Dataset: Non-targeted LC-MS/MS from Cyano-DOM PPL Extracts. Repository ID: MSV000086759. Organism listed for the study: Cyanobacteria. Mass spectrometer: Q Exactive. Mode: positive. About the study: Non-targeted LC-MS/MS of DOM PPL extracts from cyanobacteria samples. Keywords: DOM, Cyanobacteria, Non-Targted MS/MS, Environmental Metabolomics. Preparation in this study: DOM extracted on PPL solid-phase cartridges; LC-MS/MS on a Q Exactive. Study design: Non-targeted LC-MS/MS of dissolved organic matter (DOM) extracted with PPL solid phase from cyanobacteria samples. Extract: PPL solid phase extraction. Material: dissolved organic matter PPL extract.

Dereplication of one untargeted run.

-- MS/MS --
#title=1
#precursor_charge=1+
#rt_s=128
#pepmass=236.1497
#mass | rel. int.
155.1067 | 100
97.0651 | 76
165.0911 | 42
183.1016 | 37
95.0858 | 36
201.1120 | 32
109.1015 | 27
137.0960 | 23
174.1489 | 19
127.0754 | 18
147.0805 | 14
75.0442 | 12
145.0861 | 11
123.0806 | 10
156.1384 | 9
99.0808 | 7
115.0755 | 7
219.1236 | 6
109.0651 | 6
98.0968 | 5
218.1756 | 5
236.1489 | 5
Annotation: Likely formula C10H18O5 ([M+NH4]+, ion C10H22NO5+).
Peak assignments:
  m/z 75.0442 C3H7O2+
  m/z 95.0858 C7H11+
  m/z 97.0651 C6H9O+
  m/z 99.0808 C6H11O+
  m/z 109.0651 C7H9O+
  m/z 109.1015 C8H13+
  m/z 115.0755 C6H11O2+
  m/z 123.0806 C8H11O+
  m/z 127.0754 C7H11O2+
  m/z 137.0960 C9H13O+
  m/z 145.0861 C7H13O3+
  m/z 147.0805 C10H11O+
  m/z 155.1067 C9H15O2+
  m/z 156.1384 C9H18NO+
  m/z 165.0911 C10H13O2+
  m/z 174.1489 C9H20NO2+
  m/z 183.1016 C10H15O3+
  m/z 201.1120 C10H17O4+
  m/z 219.1236 C10H19O5+
  m/z 236.1489 precursor

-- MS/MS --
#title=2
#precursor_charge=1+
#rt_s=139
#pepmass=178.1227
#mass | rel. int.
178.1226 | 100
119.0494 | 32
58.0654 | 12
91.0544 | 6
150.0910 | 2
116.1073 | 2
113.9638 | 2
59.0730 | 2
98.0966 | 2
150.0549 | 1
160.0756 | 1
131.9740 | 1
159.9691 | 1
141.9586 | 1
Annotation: The ion is C11H16NO+.
Peak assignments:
  m/z 58.0654 C3H8N+
  m/z 91.0544 C7H7+
  m/z 98.0966 C6H12N+
  m/z 119.0494 C8H7O+
  m/z 150.0910 C9H12NO+
  m/z 178.1226 precursor
Possible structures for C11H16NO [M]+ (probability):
  (3-formylphenyl)methyl-trimethylazanium, C[N+](C)(C)Cc1cccc(C=O)c1: 0.15
  (2-formylphenyl)methyl-trimethylazanium, C[N+](C)(C)Cc1ccccc1C=O: 0.15
  trimethyl(phenacyl)azanium, C[N+](C)(C)CC(=O)c1ccccc1: 0.15
  (4-formylphenyl)methyl-trimethylazanium, C[N+](C)(C)Cc1ccc(C=O)cc1: 0.04
  none of these: 0.51

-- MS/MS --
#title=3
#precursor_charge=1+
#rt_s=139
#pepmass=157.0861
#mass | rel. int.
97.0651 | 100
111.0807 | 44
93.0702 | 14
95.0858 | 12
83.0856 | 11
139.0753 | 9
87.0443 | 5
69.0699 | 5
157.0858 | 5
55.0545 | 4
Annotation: The ion is C8H13O3+.
Peak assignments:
  m/z 55.0545 C4H7+
  m/z 69.0699 C5H9+
  m/z 83.0856 C6H11+
  m/z 87.0443 C4H7O2+
  m/z 93.0702 C7H9+
  m/z 95.0858 C7H11+
  m/z 97.0651 C6H9O+
  m/z 111.0807 C7H11O+
  m/z 139.0753 C8H11O2+
  m/z 157.0858 precursor

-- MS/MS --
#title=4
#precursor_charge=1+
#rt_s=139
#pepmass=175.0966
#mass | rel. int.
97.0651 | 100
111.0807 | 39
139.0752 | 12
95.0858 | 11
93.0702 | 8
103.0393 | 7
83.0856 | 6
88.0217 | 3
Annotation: Likely formula C8H14O4 ([M+H]+, ion C8H15O4+).
Peak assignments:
  m/z 83.0856 C6H11+
  m/z 93.0702 C7H9+
  m/z 95.0858 C7H11+
  m/z 97.0651 C6H9O+
  m/z 103.0393 C4H7O3+
  m/z 111.0807 C7H11O+
  m/z 139.0752 C8H11O2+

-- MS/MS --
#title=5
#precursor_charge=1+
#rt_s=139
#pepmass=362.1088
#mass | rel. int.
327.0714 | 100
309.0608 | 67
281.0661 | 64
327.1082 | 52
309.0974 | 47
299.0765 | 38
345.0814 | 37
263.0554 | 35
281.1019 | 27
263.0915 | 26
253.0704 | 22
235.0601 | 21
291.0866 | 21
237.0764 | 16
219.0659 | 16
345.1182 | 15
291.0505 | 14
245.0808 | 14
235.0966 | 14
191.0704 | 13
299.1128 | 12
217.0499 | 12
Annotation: Likely formula C14H16O10 ([M+NH4]+, ion C14H20NO10+).
Peak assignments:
  m/z 191.0704 C11H11O3+
  m/z 217.0499 C12H9O4+
  m/z 219.0659 C12H11O4+
  m/z 235.0601 C12H11O5+
  m/z 235.0966 C13H15O4+
  m/z 237.0764 C12H13O5+
  m/z 253.0704 C12H13O6+
  m/z 263.0554 C13H11O6+
  m/z 281.0661 C13H13O7+
  m/z 291.0505 C14H11O7+
  m/z 299.0765 C13H15O8+
  m/z 309.0608 C14H13O8+
  m/z 327.0714 C14H15O9+
  m/z 345.0814 C14H17O10+

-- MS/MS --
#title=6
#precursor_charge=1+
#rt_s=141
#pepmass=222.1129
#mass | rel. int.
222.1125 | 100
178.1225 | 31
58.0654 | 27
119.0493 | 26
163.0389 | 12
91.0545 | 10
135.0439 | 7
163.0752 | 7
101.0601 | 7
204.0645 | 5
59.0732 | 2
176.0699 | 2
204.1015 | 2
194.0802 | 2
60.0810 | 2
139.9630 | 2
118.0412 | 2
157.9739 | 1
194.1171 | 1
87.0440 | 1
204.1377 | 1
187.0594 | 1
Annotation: The ion is C12H16NO3+.
Peak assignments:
  m/z 58.0654 C3H8N+
  m/z 60.0810 C3H10N+
  m/z 91.0545 C7H7+
  m/z 101.0601 C5H9O2+
  m/z 119.0493 C8H7O+
  m/z 135.0439 C8H7O2+
  m/z 163.0389 C9H7O3+
  m/z 163.0752 C10H11O2+
  m/z 176.0699 C10H10NO2+
  m/z 178.1225 C11H16NO+
  m/z 194.0802 C10H12NO3+
  m/z 204.1015 C12H14NO2+
  m/z 222.1125 precursor
Possible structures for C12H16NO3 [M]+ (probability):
  C[N+](C)(C)CC(=O)c1ccc(C(=O)O)cc1 (in silico): 0.09
  C[N+](C)(C)C(C(=O)O)C(=O)c1ccccc1 (in silico): 0.07
  none of these: 0.84

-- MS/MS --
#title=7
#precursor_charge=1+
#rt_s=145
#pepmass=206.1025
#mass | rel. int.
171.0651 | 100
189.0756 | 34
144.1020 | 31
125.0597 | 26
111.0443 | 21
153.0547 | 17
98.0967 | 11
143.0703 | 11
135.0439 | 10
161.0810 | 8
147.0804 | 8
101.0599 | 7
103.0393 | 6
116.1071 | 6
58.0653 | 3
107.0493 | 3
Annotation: The ion is C8H16NO5+.
Peak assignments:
  m/z 101.0599 C5H9O2+
  m/z 103.0393 C4H7O3+
  m/z 111.0443 C6H7O2+
  m/z 125.0597 C7H9O2+
  m/z 135.0439 C8H7O2+
  m/z 143.0703 C7H11O3+
  m/z 153.0547 C8H9O3+
  m/z 161.0810 C7H13O4+
  m/z 171.0651 C8H11O4+
  m/z 189.0756 C8H13O5+

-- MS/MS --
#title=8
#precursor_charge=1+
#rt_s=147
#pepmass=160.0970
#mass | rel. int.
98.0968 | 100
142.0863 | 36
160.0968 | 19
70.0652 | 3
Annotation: Likely formula C7H13NO3 ([M+H]+, ion C7H14NO3+).
Peak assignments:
  m/z 98.0968 C6H12N+
  m/z 142.0863 C7H12NO2+
  m/z 160.0968 precursor
Possible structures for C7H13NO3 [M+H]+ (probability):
  7-amino-3-oxoheptanoic acid, NCCCCC(=O)CC(=O)O: 0.10
  none of these: 0.90

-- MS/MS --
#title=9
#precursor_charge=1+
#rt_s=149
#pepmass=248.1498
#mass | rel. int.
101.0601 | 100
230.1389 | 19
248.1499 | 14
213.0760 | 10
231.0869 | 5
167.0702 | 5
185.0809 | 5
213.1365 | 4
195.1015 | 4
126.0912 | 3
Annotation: The ion is C11H22NO5+.
Peak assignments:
  m/z 101.0601 C5H9O2+
  m/z 167.0702 C9H11O3+
  m/z 185.0809 C9H13O4+
  m/z 195.1015 C11H15O3+
  m/z 230.1389 C11H20NO4+
  m/z 248.1499 precursor

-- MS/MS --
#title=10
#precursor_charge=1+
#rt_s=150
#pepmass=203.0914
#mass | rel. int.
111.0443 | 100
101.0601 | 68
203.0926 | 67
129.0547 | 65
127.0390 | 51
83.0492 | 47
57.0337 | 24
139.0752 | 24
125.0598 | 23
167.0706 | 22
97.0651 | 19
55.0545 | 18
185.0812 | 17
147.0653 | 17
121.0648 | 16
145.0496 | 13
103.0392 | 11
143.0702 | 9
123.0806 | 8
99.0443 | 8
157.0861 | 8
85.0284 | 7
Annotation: The ion is C9H15O5+.
Peak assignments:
  m/z 55.0545 C4H7+
  m/z 57.0337 C3H5O+
  m/z 83.0492 C5H7O+
  m/z 85.0284 C4H5O2+
  m/z 97.0651 C6H9O+
  m/z 99.0443 C5H7O2+
  m/z 101.0601 C5H9O2+
  m/z 103.0392 C4H7O3+
  m/z 111.0443 C6H7O2+
  m/z 121.0648 C8H9O+
  m/z 123.0806 C8H11O+
  m/z 125.0598 C7H9O2+
  m/z 127.0390 C6H7O3+
  m/z 129.0547 C6H9O3+
  m/z 139.0752 C8H11O2+
  m/z 143.0702 C7H11O3+
  m/z 145.0496 C6H9O4+
  m/z 147.0653 C6H11O4+
  m/z 157.0861 C8H13O3+
  m/z 167.0706 C9H11O3+
  m/z 185.0812 C9H13O4+
  m/z 203.0926 precursor
Possible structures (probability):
  6-(2,3-dihydroxypropoxy)-6-oxohexanoic acid, O=C(O)CCCCC(=O)OCC(O)CO as [M+H-H2O]+: 0.09
  6-(oxiran-2-ylmethoxy)-6-oxohexanoic acid, O=C(O)CCCCC(=O)OCC1CO1 as [M+H]+: 0.03
  O=C1CCCCC(=O)OCC(O)CO1 as [M+H]+ (in silico): 0.03
  none of these: 0.85

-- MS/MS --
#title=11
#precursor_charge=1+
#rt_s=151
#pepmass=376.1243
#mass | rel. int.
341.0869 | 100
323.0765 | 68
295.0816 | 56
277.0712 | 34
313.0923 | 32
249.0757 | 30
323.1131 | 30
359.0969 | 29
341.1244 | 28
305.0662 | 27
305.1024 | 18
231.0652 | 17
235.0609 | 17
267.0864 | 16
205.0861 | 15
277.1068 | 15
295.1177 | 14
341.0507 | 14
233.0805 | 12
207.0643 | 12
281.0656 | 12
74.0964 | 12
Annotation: Likely formula C15H18O10 ([M+NH4]+, ion C15H22NO10+).
Peak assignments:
  m/z 205.0861 C12H13O3+
  m/z 207.0643 C11H11O4+
  m/z 231.0652 C13H11O4+
  m/z 233.0805 C13H13O4+
  m/z 235.0609 C12H11O5+
  m/z 249.0757 C13H13O5+
  m/z 267.0864 C13H15O6+
  m/z 277.0712 C14H13O6+
  m/z 281.0656 C13H13O7+
  m/z 295.0816 C14H15O7+
  m/z 305.0662 C15H13O7+
  m/z 313.0923 C14H17O8+
  m/z 323.0765 C15H15O8+
  m/z 341.0869 C15H17O9+
  m/z 359.0969 C15H19O10+

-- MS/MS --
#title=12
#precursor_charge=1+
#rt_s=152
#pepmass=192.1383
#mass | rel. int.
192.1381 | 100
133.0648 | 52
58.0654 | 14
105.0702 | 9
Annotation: The ion is C12H18NO+.
Peak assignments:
  m/z 58.0654 C3H8N+
  m/z 105.0702 C8H9+
  m/z 133.0648 C9H9O+
  m/z 192.1381 precursor
Possible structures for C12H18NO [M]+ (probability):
  (4-acetylphenyl)methyl-trimethylazanium, CC(=O)c1ccc(C[N+](C)(C)C)cc1: 0.30
  none of these: 0.70

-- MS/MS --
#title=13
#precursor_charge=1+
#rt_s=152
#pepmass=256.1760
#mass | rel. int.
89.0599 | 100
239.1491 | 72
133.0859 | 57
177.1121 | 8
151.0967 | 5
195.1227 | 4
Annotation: Best structure, with high confidence: pentaethylene glycol, OCCOCCOCCOCCOCCO (C10H22O6, [M+NH4]+).
Peak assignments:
  m/z 89.0599 C4H9O2+ from *CCOCCO
  m/z 133.0859 C6H13O3+ from *CCOCCOCCO
  m/z 151.0967 C6H15O4+ from *OCCOCCOCCO
  m/z 177.1121 C8H17O4+ from *CCOCCOCCOCCO
  m/z 239.1491 C10H23O6+
Possible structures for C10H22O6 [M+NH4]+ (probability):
  pentaethylene glycol, OCCOCCOCCOCCOCCO: 0.91
  none of these: 0.09

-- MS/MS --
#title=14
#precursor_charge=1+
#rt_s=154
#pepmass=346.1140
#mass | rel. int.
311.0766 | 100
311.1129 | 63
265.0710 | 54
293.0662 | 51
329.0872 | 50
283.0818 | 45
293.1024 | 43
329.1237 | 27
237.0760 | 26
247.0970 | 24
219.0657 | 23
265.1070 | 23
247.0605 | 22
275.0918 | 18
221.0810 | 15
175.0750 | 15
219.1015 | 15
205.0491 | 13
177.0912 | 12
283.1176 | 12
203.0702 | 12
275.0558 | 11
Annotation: Likely formula C14H16O9 ([M+NH4]+, ion C14H20NO9+).
Peak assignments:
  m/z 175.0750 C11H11O2+
  m/z 177.0912 C11H13O2+
  m/z 203.0702 C12H11O3+
  m/z 205.0491 C11H9O4+
  m/z 219.0657 C12H11O4+
  m/z 219.1015 C13H15O3+
  m/z 221.0810 C12H13O4+
  m/z 237.0760 C12H13O5+
  m/z 247.0605 C13H11O5+
  m/z 265.0710 C13H13O6+
  m/z 275.0558 C14H11O6+
  m/z 283.0818 C13H15O7+
  m/z 293.0662 C14H13O7+
  m/z 311.0766 C14H15O8+
  m/z 329.0872 C14H17O9+

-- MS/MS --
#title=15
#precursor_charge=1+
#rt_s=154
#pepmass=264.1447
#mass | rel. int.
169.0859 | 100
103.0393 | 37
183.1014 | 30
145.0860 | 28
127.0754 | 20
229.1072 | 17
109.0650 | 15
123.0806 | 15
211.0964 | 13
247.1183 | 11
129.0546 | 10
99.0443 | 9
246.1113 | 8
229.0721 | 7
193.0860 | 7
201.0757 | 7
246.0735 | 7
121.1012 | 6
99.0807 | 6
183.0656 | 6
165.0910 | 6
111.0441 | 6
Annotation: The ion is C11H22NO6+.
Peak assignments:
  m/z 99.0443 C5H7O2+
  m/z 99.0807 C6H11O+
  m/z 103.0393 C4H7O3+
  m/z 109.0650 C7H9O+
  m/z 111.0441 C6H7O2+
  m/z 121.1012 C9H13+
  m/z 123.0806 C8H11O+
  m/z 127.0754 C7H11O2+
  m/z 129.0546 C6H9O3+
  m/z 145.0860 C7H13O3+
  m/z 165.0910 C10H13O2+
  m/z 169.0859 C9H13O3+
  m/z 183.0656 C9H11O4+
  m/z 183.1014 C10H15O3+
  m/z 193.0860 C11H13O3+
  m/z 201.0757 C9H13O5+
  m/z 211.0964 C11H15O4+
  m/z 229.1072 C11H17O5+
  m/z 247.1183 C11H19O6+

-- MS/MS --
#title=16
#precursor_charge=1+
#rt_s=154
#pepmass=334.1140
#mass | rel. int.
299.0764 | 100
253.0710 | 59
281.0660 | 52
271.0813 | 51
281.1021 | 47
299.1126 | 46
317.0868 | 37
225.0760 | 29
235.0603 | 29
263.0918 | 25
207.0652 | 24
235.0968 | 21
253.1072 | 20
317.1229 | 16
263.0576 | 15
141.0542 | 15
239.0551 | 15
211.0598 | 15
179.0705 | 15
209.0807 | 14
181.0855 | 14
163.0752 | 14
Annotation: Likely formula C13H16O9 ([M+NH4]+, ion C13H20NO9+).
Peak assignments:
  m/z 141.0542 C7H9O3+
  m/z 163.0752 C10H11O2+
  m/z 179.0705 C10H11O3+
  m/z 181.0855 C10H13O3+
  m/z 207.0652 C11H11O4+
  m/z 209.0807 C11H13O4+
  m/z 211.0598 C10H11O5+
  m/z 225.0760 C11H13O5+
  m/z 235.0603 C12H11O5+
  m/z 239.0551 C11H11O6+
  m/z 253.0710 C12H13O6+
  m/z 271.0813 C12H15O7+
  m/z 281.0660 C13H13O7+
  m/z 299.0764 C13H15O8+
  m/z 317.0868 C13H17O9+

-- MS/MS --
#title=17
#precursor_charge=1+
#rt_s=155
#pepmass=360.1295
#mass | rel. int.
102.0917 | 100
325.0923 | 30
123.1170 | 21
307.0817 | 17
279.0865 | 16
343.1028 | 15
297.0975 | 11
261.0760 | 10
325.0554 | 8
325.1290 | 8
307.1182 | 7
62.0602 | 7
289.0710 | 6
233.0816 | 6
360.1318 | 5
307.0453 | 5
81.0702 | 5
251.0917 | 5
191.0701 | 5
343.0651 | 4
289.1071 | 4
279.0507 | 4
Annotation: The ion is C15H22NO9+.
Peak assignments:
  m/z 81.0702 C6H9+
  m/z 123.1170 C9H15+
  m/z 191.0701 C11H11O3+
  m/z 233.0816 C13H13O4+
  m/z 251.0917 C13H15O5+
  m/z 261.0760 C14H13O5+
  m/z 279.0507 C13H11O7+
  m/z 279.0865 C14H15O6+
  m/z 289.0710 C15H13O6+
  m/z 297.0975 C14H17O7+
  m/z 307.0817 C15H15O7+
  m/z 325.0923 C15H17O8+
  m/z 343.1028 C15H19O9+
  m/z 360.1318 precursor

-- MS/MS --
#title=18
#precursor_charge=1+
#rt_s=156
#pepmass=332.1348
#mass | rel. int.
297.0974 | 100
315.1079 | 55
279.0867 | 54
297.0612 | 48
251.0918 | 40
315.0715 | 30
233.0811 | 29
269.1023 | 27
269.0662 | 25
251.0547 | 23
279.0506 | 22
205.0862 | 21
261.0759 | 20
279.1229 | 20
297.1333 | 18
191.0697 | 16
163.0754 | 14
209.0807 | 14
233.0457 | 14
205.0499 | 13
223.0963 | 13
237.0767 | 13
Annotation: Likely formula C14H18O8 ([M+NH4]+, ion C14H22NO8+).
Peak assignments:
  m/z 163.0754 C10H11O2+
  m/z 191.0697 C11H11O3+
  m/z 205.0499 C11H9O4+
  m/z 205.0862 C12H13O3+
  m/z 209.0807 C11H13O4+
  m/z 223.0963 C12H15O4+
  m/z 233.0457 C12H9O5+
  m/z 233.0811 C13H13O4+
  m/z 237.0767 C12H13O5+
  m/z 251.0547 C12H11O6+
  m/z 251.0918 C13H15O5+
  m/z 261.0759 C14H13O5+
  m/z 269.0662 C12H13O7+
  m/z 269.1023 C13H17O6+
  m/z 279.0867 C14H15O6+
  m/z 297.0974 C14H17O7+
  m/z 315.1079 C14H19O8+

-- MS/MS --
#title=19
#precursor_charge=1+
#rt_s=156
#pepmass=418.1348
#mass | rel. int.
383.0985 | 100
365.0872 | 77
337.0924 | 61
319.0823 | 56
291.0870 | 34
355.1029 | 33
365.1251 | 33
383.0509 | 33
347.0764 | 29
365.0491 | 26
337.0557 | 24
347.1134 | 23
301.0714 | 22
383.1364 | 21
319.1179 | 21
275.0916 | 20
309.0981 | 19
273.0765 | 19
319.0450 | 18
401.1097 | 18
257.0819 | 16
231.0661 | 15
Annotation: Likely formula C17H20O11 ([M+NH4]+, ion C17H24NO11+).
Peak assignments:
  m/z 257.0819 C15H13O4+
  m/z 273.0765 C15H13O5+
  m/z 275.0916 C15H15O5+
  m/z 291.0870 C15H15O6+
  m/z 301.0714 C16H13O6+
  m/z 309.0981 C15H17O7+
  m/z 319.0450 C15H11O8+
  m/z 319.0823 C16H15O7+
  m/z 337.0557 C15H13O9+
  m/z 337.0924 C16H17O8+
  m/z 347.0764 C17H15O8+
  m/z 355.1029 C16H19O9+
  m/z 365.0872 C17H17O9+
  m/z 383.0985 C17H19O10+
  m/z 401.1097 C17H21O11+

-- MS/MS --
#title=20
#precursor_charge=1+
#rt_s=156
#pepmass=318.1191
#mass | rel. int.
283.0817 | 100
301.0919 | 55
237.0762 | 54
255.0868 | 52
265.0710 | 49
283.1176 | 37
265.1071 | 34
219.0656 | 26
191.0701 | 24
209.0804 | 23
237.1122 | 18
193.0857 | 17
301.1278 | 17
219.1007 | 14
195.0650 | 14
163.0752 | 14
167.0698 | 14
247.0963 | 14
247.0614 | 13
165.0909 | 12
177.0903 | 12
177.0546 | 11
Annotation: Likely formula C13H16O8 ([M+NH4]+, ion C13H20NO8+).
Peak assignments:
  m/z 163.0752 C10H11O2+
  m/z 165.0909 C10H13O2+
  m/z 167.0698 C9H11O3+
  m/z 177.0546 C10H9O3+
  m/z 177.0903 C11H13O2+
  m/z 191.0701 C11H11O3+
  m/z 193.0857 C11H13O3+
  m/z 195.0650 C10H11O4+
  m/z 209.0804 C11H13O4+
  m/z 219.0656 C12H11O4+
  m/z 237.0762 C12H13O5+
  m/z 247.0614 C13H11O5+
  m/z 255.0868 C12H15O6+
  m/z 265.0710 C13H13O6+
  m/z 283.0817 C13H15O7+
  m/z 301.0919 C13H17O8+

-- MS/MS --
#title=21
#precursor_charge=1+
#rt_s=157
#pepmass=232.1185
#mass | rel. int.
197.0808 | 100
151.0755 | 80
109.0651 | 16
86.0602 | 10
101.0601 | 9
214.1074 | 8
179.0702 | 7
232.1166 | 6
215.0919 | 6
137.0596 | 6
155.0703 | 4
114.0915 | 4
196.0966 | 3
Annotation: The ion is C10H18NO5+.
Peak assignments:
  m/z 86.0602 C4H8NO+
  m/z 101.0601 C5H9O2+
  m/z 109.0651 C7H9O+
  m/z 137.0596 C8H9O2+
  m/z 151.0755 C9H11O2+
  m/z 155.0703 C8H11O3+
  m/z 179.0702 C10H11O3+
  m/z 197.0808 C10H13O4+
  m/z 214.1074 C10H16NO4+
  m/z 215.0919 C10H15O5+
  m/z 232.1166 precursor

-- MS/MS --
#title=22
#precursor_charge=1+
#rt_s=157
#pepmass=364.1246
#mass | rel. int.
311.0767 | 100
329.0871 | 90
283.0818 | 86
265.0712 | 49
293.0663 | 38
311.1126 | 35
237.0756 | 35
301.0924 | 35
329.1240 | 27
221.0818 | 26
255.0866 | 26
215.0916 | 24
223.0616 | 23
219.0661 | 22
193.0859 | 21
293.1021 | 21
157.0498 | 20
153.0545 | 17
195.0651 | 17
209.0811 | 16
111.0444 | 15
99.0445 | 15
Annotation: Likely formula C14H18O10 ([M+NH4]+, ion C14H22NO10+).
Peak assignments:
  m/z 99.0445 C5H7O2+
  m/z 111.0444 C6H7O2+
  m/z 153.0545 C8H9O3+
  m/z 157.0498 C7H9O4+
  m/z 193.0859 C11H13O3+
  m/z 195.0651 C10H11O4+
  m/z 209.0811 C11H13O4+
  m/z 215.0916 C10H15O5+
  m/z 219.0661 C12H11O4+
  m/z 221.0818 C12H13O4+
  m/z 223.0616 C11H11O5+
  m/z 237.0756 C12H13O5+
  m/z 255.0866 C12H15O6+
  m/z 265.0712 C13H13O6+
  m/z 283.0818 C13H15O7+
  m/z 293.0663 C14H13O7+
  m/z 301.0924 C13H17O8+
  m/z 311.0767 C14H15O8+
  m/z 329.0871 C14H17O9+

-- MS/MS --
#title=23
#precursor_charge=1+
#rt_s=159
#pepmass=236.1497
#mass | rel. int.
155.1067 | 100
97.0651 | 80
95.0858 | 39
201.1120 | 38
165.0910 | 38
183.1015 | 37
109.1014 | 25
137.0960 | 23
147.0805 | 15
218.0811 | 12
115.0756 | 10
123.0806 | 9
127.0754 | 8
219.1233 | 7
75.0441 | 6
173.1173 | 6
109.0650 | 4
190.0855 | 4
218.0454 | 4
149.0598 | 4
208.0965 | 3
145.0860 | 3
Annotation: Likely formula C10H18O5 ([M+NH4]+, ion C10H22NO5+).
Peak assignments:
  m/z 75.0441 C3H7O2+
  m/z 95.0858 C7H11+
  m/z 97.0651 C6H9O+
  m/z 109.0650 C7H9O+
  m/z 109.1014 C8H13+
  m/z 115.0756 C6H11O2+
  m/z 123.0806 C8H11O+
  m/z 127.0754 C7H11O2+
  m/z 137.0960 C9H13O+
  m/z 147.0805 C10H11O+
  m/z 155.1067 C9H15O2+
  m/z 165.0910 C10H13O2+
  m/z 173.1173 C9H17O3+
  m/z 183.1015 C10H15O3+
  m/z 201.1120 C10H17O4+
  m/z 219.1233 C10H19O5+

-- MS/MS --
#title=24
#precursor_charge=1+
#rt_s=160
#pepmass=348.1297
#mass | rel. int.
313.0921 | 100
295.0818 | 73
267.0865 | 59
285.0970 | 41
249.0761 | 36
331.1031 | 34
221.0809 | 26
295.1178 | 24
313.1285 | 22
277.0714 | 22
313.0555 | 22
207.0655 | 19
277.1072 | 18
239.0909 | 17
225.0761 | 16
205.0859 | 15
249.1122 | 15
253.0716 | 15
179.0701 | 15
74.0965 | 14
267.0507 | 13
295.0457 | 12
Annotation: Likely formula C14H18O9 ([M+NH4]+, ion C14H22NO9+).
Peak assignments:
  m/z 179.0701 C10H11O3+
  m/z 205.0859 C12H13O3+
  m/z 207.0655 C11H11O4+
  m/z 221.0809 C12H13O4+
  m/z 225.0761 C11H13O5+
  m/z 239.0909 C12H15O5+
  m/z 249.0761 C13H13O5+
  m/z 253.0716 C12H13O6+
  m/z 267.0507 C12H11O7+
  m/z 267.0865 C13H15O6+
  m/z 277.0714 C14H13O6+
  m/z 285.0970 C13H17O7+
  m/z 295.0818 C14H15O7+
  m/z 313.0921 C14H17O8+
  m/z 331.1031 C14H19O9+

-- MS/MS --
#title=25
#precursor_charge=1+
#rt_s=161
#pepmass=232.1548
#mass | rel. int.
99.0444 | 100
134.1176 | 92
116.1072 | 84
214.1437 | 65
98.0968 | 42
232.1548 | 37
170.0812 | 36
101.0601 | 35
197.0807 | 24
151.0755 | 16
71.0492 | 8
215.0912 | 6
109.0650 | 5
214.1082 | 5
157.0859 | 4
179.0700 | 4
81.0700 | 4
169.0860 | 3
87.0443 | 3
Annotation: The ion is C11H22NO4+.
Peak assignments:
  m/z 71.0492 C4H7O+
  m/z 98.0968 C6H12N+
  m/z 99.0444 C5H7O2+
  m/z 101.0601 C5H9O2+
  m/z 109.0650 C7H9O+
  m/z 116.1072 C6H14NO+
  m/z 134.1176 C6H16NO2+
  m/z 151.0755 C9H11O2+
  m/z 157.0859 C8H13O3+
  m/z 170.0812 C8H12NO3+
  m/z 214.1437 C11H20NO3+
  m/z 232.1548 precursor
